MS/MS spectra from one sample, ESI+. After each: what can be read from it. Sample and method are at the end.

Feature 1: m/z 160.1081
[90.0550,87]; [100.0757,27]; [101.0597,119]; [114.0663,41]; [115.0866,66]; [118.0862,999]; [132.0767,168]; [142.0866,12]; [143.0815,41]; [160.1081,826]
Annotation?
Likely formula C6H13N3O2 ([M+H]+, ion C6H14N3O2+). Class: Carboxylic acids and derivatives. Elutes at 25 s.
Peak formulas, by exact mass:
- 160.1081 = precursor
- 143.0815 = C6H11N2O2+ (loss of NH3)
- 132.0767 = C4H10N3O2+ (loss of C2H4)
- 118.0862 = C5H12NO2+ (loss of CH2N2)
- 115.0866 = C5H11N2O+ (loss of CH3NO)
- 114.0663 = C4H8N3O+ (loss of C2H6O)
- 101.0597 = C5H9O2+ (loss of CH5N3)
- 90.0550 = C3H8NO2+ (loss of C3H6N2)
Possible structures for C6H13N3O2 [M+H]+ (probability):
- ethyl 2-[carbamimidoyl(methyl)amino]acetate, CCOC(=O)CN(C)C(=N)N (49%)
- none of these (51%)

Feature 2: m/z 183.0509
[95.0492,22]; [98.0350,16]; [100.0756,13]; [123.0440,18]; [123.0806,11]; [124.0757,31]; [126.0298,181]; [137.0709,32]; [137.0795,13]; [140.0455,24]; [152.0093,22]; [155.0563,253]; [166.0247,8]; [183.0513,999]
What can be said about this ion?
Likely formula C6H6N4O3 ([M+H]+, ion C6H7N4O3+). Elutes at 28 s.
Peak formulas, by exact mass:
- 183.0513 = precursor
- 155.0563 = C5H7N4O2+ (loss of CO)
- 140.0455 = C5H6N3O2+ (loss of HNCO)
- 126.0298 = C4H4N3O2+ (loss of C2H3NO)
- 98.0350 = C3H4N3O+ (loss of C3H3NO2)
Possible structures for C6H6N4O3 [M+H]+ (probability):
- 1-methyluric acid, Cn1c(=O)[nH]c2[nH]c(=O)[nH]c2c1=O (50%)
- none of these (50%)

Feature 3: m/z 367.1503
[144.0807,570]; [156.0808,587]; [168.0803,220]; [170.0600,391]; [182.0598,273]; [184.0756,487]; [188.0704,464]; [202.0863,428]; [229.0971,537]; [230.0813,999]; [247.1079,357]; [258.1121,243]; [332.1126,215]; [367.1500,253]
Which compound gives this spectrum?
Formula only (level 4): C17H22N2O7, [M+H]+. Elutes at 29 s.
Peak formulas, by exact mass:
- 367.1500 = precursor
- 332.1126 = C17H18NO6+ (loss of H2O + NH3)
- 258.1121 = C15H16NO3+
- 247.1079 = C13H15N2O3+
- 230.0813 = C13H12NO3+
- 229.0971 = C13H13N2O2+
- 202.0863 = C12H12NO2+
- 188.0704 = C11H10NO2+
- 184.0756 = C12H10NO+
- 182.0598 = C12H8NO+
- 170.0600 = C11H8NO+
- 168.0803 = C12H10N+
- 156.0808 = C11H10N+
- 144.0807 = C10H10N+

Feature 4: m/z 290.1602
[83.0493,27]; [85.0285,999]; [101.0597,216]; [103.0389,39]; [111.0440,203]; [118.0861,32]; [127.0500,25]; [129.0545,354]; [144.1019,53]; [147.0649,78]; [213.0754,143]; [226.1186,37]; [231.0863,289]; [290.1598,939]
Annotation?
Level 3: CAR 6:1;O2 | C13H23NO6 | [M+H]+. Elutes at 31 s.
Peak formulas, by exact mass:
- 290.1598 = precursor
- 231.0863 = C10H15O6+ (loss of C3H9N)
- 213.0754 = C10H13O5+ (loss of C3H11NO)
- 147.0649 = C6H11O4+
- 144.1019 = C7H14NO2+
- 129.0545 = C6H9O3+
- 111.0440 = C6H7O2+
- 101.0597 = C5H9O2+
- 85.0285 = C4H5O2+

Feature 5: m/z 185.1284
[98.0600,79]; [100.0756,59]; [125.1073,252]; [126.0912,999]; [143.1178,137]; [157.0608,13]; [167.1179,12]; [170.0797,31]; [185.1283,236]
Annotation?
Composition C9H17N2O2+; not identified further. Class: Pyrrolidines. Elutes at 32 s.
Peak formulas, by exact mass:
- 185.1283 = precursor
- 143.1178 = C7H15N2O+ (loss of C2H2O)
- 126.0912 = C7H12NO+ (loss of C2H5NO)
- 125.1073 = C7H13N2+ (loss of C2H4O2)
- 100.0756 = C5H10NO+ (loss of C4H7NO)
- 98.0600 = C5H8NO+ (loss of C4H9NO)

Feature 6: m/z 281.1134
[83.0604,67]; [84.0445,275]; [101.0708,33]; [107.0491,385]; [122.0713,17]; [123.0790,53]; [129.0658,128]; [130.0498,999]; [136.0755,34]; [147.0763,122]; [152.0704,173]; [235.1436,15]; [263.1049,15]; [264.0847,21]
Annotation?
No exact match. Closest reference: a known compound, NC(=O)CCC(NC(=O)CCc1ccccc1)C(=O)O ([M+H]+ 279.1339), shifted by +1.9793 (+O -CH2). (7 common, 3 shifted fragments) Likely C13H16N2O5, observed as [M+H]+. Elutes at 35 s.
Peak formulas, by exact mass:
- 152.0704 = C8H10NO2+
- 147.0763 = C5H11N2O3+
- 130.0498 = C5H8NO3+
- 129.0658 = C5H9N2O2+
- 107.0491 = C7H7O+
- 101.0708 = C4H9N2O+
- 84.0445 = C4H6NO+
- 83.0604 = C4H7N2+

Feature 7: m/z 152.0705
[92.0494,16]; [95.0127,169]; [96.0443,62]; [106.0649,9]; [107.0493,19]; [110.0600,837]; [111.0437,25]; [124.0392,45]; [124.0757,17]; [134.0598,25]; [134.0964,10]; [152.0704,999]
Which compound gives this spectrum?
Composition C8H10NO2+; not identified further. Elutes at 36 s.
Peak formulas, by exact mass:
- 152.0704 = precursor
- 124.0392 = C6H6NO2+ (loss of C2H4)
- 110.0600 = C6H8NO+ (loss of C2H2O)
- 96.0443 = C5H6NO+ (loss of C3H4O)
- 95.0127 = C5H3O2+ (loss of C3H7N)

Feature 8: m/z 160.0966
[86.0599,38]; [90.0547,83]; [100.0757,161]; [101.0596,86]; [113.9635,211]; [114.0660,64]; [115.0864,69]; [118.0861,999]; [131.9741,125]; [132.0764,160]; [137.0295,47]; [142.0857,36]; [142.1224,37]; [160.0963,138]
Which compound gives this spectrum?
Likely formula C7H13NO3 ([M+H]+, ion C7H14NO3+). Elutes at 37 s.
Peak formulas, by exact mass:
- 160.0963 = precursor
- 118.0861 = C5H12NO2+ (loss of C2H2O)
- 101.0596 = C5H9O2+ (loss of C2H5NO)
- 100.0757 = C5H10NO+ (loss of C2H4O2)
- 90.0547 = C3H8NO2+ (loss of C4H6O)

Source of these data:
Organism listed for the study: Homo sapiens
Mass spectrometer: Q Exactive
Sample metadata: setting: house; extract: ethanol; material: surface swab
Project: Homechem LCMS data
MassIVE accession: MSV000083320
